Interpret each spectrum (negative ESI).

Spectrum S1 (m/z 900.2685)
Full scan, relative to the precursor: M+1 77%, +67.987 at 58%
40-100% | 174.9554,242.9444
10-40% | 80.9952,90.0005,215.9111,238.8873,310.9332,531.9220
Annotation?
Not annotated. Elutes at 116 s. Energy setting: 25.

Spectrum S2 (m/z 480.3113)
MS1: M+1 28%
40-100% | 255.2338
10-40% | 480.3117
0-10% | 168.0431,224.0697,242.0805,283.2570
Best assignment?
The ion is C23H47NO7P-. Elutes at 117 s. Energy setting: 25.
Peaks:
  224.0697 = C7H15NO5P-
  255.2338 = C16H31O2-
  480.3117 = C23H47NO7P- precursor

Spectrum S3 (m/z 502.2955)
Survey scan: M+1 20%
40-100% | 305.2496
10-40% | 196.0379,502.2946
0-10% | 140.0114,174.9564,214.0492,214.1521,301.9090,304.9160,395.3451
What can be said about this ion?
LPE 20:3, C25H46NO7P, [M-H]-; lysophosphatidylethanolamine by its class-specific fragments. Elutes at 117 s. Energy setting: 25.
Peaks:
  196.0379 = C5H11NO5P-
  214.0492 = C5H13NO6P-
  305.2496 = C20H33O2-
  502.2946 = C25H45NO7P- precursor

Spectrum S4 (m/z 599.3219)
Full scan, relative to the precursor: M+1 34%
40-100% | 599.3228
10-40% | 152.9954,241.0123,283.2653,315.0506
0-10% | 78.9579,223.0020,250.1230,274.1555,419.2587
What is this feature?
Level 3: LPI 18:0 | C27H53O12P | [M-H]-. Elutes at 118 s. Energy setting: 25.
Peaks:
  152.9954 = C3H6O5P-
  223.0020 = C6H8O7P-
  241.0123 = C6H10O8P-
  283.2653 = C18H35O2-
  419.2587 = C21H40O6P-
  599.3228 = C27H52O12P- precursor

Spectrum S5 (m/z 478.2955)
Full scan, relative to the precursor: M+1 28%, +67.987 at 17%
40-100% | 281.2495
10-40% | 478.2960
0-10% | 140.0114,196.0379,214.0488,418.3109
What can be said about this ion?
Fragments are those of a lysophosphatidylethanolamine. Mass fits LPE 18:1, C23H46NO7P, as [M-H]-. Double-bond position and branching are not determined. Elutes at 121 s. Energy setting: 25.
Peaks:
  196.0379 = C5H11NO5P-
  281.2495 = C18H33O2-
  478.2960 = C23H45NO7P- precursor

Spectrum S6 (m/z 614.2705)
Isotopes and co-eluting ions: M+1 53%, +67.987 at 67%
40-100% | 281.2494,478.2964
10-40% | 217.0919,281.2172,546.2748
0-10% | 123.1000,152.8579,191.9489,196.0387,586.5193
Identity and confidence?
No confident match or formula. Elutes at 121 s. Energy setting: 25.

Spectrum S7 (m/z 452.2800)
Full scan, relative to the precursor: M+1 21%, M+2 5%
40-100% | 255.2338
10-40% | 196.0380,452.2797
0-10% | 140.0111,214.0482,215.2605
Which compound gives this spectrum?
lysophosphatidylethanolamine; LPE 16:0; C21H44NO7P; [M-H]-. Elutes at 123 s. Energy setting: 25.
Peaks:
  196.0380 = C5H11NO5P-
  255.2338 = C16H31O2-
  452.2797 = C21H43NO7P- precursor

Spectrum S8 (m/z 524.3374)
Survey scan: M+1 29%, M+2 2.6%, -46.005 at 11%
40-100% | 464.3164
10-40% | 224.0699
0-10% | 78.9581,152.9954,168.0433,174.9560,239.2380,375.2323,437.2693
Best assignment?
The ion is C25H51NO8P-. Elutes at 124 s. Energy setting: 25.
Peaks:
  152.9954 = C3H6O5P-
  224.0699 = C7H15NO5P-
  437.2693 = C21H42O7P- (C4H9NO lost)
  464.3164 = C23H47NO6P- (C2H4O2 lost)

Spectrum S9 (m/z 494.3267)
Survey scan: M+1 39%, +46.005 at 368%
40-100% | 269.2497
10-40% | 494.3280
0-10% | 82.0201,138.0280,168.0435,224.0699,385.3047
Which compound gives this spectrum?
C24H49NO7P-; most likely C24H50NO7P as [M-H]-. No structure assigned. Class: Glycerophospholipids. Elutes at 125 s. Energy setting: 25.
Peaks:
  224.0699 = C7H15NO5P-
  269.2497 = C17H33O2-
  494.3280 = C24H49NO7P- precursor

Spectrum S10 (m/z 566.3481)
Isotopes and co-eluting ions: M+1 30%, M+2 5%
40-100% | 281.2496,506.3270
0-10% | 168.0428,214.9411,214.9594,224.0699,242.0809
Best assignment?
Fragments are those of a lysophosphatidylcholine. Mass fits LPC 18:1, C26H52NO7P, as [M+HCOO]-. Elutes at 125 s. Energy setting: 25.
Peaks:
  224.0699 = C7H15NO5P-
  281.2496 = C18H33O2-
  506.3270 = C25H49NO7P- (C2H4O2 lost)

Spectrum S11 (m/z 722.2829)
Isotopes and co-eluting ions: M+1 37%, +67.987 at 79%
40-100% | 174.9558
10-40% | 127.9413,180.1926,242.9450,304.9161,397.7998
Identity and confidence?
Unknown. Elutes at 127 s. Energy setting: 25.

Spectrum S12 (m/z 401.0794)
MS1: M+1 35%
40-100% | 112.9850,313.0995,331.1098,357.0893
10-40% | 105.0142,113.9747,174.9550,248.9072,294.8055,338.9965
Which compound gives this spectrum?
No annotation. Elutes at 129 s. Energy setting: 25.

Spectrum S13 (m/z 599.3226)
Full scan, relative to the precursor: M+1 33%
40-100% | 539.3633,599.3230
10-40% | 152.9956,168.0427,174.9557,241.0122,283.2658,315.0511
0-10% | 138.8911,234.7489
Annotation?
LPI 18:0, C27H53O12P, [M-H]-; lysophosphatidylinositol by its class-specific fragments. Elutes at 131 s. Energy setting: 25.
Peaks:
  152.9956 = C3H6O5P-
  168.0427 = C8H8O4-•
  241.0122 = C6H10O8P-
  283.2658 = C18H35O2-
  599.3230 = C27H52O12P- precursor

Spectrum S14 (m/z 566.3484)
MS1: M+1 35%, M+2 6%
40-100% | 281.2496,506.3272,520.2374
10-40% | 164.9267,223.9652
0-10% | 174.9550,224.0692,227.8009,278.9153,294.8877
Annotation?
Lipid: LPC 18:1 (C26H52NO7P, [M+HCOO]-). Elutes at 131 s. Energy setting: 25.
Peaks:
  224.0692 = C7H15NO5P-
  281.2496 = C18H33O2-
  506.3272 = C25H49NO7P- (C2H4O2 lost)

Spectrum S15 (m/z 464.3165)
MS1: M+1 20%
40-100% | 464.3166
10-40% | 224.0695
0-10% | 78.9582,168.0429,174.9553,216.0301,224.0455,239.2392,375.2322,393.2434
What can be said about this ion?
The ion is C23H47NO6P-. Elutes at 132 s. Energy setting: 25.
Peaks:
  168.0429 = C4H11NO4P-
  224.0695 = C7H15NO5P-
  239.2392 = C16H31O-
  375.2322 = C19H36O5P- (C4H11NO lost)
  393.2434 = C19H38O6P- (C4H9N lost)
  464.3166 = C23H47NO6P- precursor

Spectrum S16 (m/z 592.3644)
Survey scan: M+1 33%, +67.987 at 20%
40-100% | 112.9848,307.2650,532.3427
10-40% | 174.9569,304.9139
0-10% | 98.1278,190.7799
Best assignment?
lysophosphatidylcholine; LPC 20:2; C28H54NO7P; [M+HCOO]-. Elutes at 132 s. Energy setting: 25.
Peaks:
  307.2650 = C20H35O2-
  532.3427 = C27H51NO7P- (C2H4O2 lost)

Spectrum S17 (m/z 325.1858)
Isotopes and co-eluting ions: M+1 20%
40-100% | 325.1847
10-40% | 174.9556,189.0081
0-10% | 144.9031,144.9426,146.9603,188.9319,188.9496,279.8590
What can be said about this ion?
Not annotated. Elutes at 132 s. Energy setting: 25.

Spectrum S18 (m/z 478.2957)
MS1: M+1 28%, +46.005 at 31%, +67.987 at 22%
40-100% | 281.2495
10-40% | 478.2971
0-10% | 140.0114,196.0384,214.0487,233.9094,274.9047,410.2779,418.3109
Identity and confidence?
LPE 18:1, C23H46NO7P, [M-H]-; lysophosphatidylethanolamine by its class-specific fragments. Elutes at 134 s. Energy setting: 25.
Peaks:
  196.0384 = C5H11NO5P-
  281.2495 = C18H33O2-
  478.2971 = C23H45NO7P- precursor

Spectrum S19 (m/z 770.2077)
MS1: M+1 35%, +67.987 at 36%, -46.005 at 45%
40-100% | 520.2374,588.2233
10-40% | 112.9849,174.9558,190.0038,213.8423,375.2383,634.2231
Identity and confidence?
No annotation. Elutes at 135 s. Energy setting: 25.

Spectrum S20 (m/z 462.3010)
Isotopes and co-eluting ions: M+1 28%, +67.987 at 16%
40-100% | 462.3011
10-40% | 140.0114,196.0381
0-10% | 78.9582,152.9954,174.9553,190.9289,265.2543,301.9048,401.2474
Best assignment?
The ion is C23H45NO6P-. Elutes at 138 s. Energy setting: 25.
Peaks:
  140.0114 = C2H7NO4P-
  196.0381 = C5H11NO5P-
  265.2543 = C18H33O-
  401.2474 = C21H38O5P- (C2H7NO lost)
  462.3011 = C23H45NO6P- precursor

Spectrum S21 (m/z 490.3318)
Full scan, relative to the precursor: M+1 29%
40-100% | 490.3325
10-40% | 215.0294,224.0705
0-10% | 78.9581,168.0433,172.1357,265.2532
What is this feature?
The ion is C25H49NO6P-. Elutes at 138 s. Energy setting: 25.
Peaks:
  168.0433 = C4H11NO4P-
  172.1357 = C9H18NO2-
  224.0705 = C7H15NO5P-
  490.3325 = C25H49NO6P- precursor

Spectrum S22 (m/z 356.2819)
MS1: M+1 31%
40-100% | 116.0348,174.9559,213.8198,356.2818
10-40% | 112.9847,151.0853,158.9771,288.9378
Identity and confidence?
Unassigned. Elutes at 141 s. Energy setting: 25.

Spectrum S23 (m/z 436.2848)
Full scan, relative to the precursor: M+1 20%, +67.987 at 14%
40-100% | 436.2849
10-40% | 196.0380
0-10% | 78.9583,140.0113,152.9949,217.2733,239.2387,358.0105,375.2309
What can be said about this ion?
The ion is C21H43NO6P-. Class: Glycerophospholipids. Elutes at 142 s. Energy setting: 25.
Peaks:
  140.0113 = C2H7NO4P-
  196.0380 = C5H11NO5P-
  239.2387 = C16H31O-
  375.2309 = C19H36O5P- (C2H7NO lost)
  436.2849 = C21H43NO6P- precursor

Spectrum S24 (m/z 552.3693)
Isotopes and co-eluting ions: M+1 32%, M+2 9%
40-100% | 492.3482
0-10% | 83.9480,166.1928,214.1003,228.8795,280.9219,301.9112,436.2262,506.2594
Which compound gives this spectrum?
The ion is C27H55NO8P-. Elutes at 143 s. Energy setting: 25.
Peaks:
  492.3482 = C25H51NO6P- (C2H4O2 lost)

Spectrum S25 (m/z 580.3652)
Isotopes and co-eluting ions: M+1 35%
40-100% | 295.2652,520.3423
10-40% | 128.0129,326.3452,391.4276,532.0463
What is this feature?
LPC 19:1, C27H54NO7P, [M+HCOO]-; lysophosphatidylcholine by its class-specific fragments. Elutes at 145 s. Energy setting: 25.
Peaks:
  128.0129 = CH7NO4P-
  295.2652 = C19H35O2-
  520.3423 = C26H51NO7P- (C2H4O2 lost)

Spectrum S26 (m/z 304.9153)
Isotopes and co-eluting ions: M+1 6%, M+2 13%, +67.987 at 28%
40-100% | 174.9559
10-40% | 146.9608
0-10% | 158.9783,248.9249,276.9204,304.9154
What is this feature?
Unassigned. Elutes at 147 s. Energy setting: 25.

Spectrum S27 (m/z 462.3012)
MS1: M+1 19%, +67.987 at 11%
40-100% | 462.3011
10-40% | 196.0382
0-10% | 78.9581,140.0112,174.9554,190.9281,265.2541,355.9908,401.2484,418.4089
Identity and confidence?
The ion is C23H45NO6P-. Elutes at 151 s. Energy setting: 25.
Peaks:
  196.0382 = C5H11NO5P-
  265.2541 = C18H33O-
  401.2484 = C21H38O5P- (C2H7NO lost)
  462.3011 = C23H45NO6P- precursor

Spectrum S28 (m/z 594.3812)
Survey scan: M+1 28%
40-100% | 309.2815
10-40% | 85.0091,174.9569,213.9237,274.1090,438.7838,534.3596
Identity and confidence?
Lipid: LPC 20:1 (C28H56NO7P, [M+HCOO]-). Elutes at 152 s. Energy setting: 25.
Peaks:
  274.1090 = C15H16NO4-
  309.2815 = C20H37O2-
  534.3596 = C27H53NO7P- (C2H4O2 lost)

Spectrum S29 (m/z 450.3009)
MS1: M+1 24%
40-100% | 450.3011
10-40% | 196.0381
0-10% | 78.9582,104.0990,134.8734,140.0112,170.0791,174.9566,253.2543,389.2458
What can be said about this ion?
The ion is C22H45NO6P-. Elutes at 158 s. Energy setting: 25.
Peaks:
  140.0112 = C2H7NO4P-
  196.0381 = C5H11NO5P-
  253.2543 = C17H33O-
  450.3011 = C22H45NO6P- precursor

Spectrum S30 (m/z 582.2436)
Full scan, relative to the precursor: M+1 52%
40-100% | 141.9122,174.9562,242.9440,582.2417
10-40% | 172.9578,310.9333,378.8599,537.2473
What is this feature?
Not annotated. Elutes at 160 s. Energy setting: 25.

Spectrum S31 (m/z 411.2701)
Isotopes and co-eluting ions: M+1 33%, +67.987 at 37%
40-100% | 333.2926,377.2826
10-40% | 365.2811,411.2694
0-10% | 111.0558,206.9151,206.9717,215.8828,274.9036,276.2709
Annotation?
C22H39N2O3S-; most likely C22H40N2O3S as [M-H]-. No structure assigned. Elutes at 161 s. Energy setting: 25.
Peaks:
  111.0558 = C5H7N2O-
  276.2709 = C19H34N-
  333.2926 = C21H37N2O- (CH2O2S lost)
  365.2811 = C21H37N2O3- (CH2S lost)
  377.2826 = C22H37N2O3- (H2S lost)
  411.2694 = C22H39N2O3S- precursor

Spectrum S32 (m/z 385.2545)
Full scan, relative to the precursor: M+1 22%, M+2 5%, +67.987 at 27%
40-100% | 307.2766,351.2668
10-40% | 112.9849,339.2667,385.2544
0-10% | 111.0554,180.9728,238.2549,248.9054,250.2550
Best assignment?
C20H37N2O3S-; most likely C20H38N2O3S as [M-H]-. No structure assigned. Elutes at 161 s. Energy setting: 25.
Possible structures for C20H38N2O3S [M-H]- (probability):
  CCCCCCCCCCCCCCC1NC(C(=O)NCC(=O)O)CS1 (in silico), p=0.13
  CCCCCCC=CCCCCCCCNC(CS)C(=O)NCC(=O)O (in silico), p=0.03
  other, p=0.84
Peaks:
  307.2766 = C19H35N2O- (CH2O2S lost)
  339.2667 = C19H35N2O3- (CH2S lost)
  351.2668 = C20H35N2O3- (H2S lost)
  385.2544 = C20H37N2O3S- precursor

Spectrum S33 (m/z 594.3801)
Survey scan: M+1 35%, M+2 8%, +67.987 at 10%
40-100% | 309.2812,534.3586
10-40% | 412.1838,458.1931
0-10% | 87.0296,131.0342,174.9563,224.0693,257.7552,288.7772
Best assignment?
Fragments are those of a lysophosphatidylcholine. Mass fits LPC 20:1, C28H56NO7P, as [M+HCOO]-. Elutes at 162 s. Energy setting: 25.
Peaks:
  224.0693 = C7H15NO5P-
  309.2812 = C20H37O2-
  534.3586 = C27H53NO7P- (C2H4O2 lost)

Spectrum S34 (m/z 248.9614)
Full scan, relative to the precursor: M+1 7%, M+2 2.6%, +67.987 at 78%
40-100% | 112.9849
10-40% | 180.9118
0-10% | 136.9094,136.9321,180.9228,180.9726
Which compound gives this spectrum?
No confident match or formula. Elutes at 163 s. Energy setting: 25.

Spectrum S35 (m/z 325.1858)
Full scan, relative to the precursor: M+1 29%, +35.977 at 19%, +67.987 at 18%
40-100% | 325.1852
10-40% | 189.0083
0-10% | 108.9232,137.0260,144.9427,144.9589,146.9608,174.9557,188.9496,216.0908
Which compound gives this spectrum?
Not annotated. Elutes at 165 s. Energy setting: 25.

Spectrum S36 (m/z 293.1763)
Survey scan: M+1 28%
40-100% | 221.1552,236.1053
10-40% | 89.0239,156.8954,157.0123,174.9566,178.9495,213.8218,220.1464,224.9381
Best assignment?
C17H25O4-; most likely C17H26O4 as [M-H]-. No structure assigned. Elutes at 169 s. Energy setting: 25.
Peaks:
  89.0239 = C3H5O3-
  221.1552 = C14H21O2- (C3H4O2 lost)
  236.1053 = C13H16O4-•

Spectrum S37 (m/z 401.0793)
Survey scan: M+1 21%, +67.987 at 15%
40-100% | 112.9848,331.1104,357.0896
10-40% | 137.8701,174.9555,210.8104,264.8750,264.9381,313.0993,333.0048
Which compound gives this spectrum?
Not annotated. Elutes at 171 s. Energy setting: 25.

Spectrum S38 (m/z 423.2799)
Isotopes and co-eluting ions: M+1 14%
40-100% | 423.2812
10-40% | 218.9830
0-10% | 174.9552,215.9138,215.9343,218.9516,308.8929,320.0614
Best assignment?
Not annotated. Elutes at 173 s. Energy setting: 25.

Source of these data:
Organism: Homo sapiens
MS platform: ABI Sciex 6600 TripleTOF
Preparation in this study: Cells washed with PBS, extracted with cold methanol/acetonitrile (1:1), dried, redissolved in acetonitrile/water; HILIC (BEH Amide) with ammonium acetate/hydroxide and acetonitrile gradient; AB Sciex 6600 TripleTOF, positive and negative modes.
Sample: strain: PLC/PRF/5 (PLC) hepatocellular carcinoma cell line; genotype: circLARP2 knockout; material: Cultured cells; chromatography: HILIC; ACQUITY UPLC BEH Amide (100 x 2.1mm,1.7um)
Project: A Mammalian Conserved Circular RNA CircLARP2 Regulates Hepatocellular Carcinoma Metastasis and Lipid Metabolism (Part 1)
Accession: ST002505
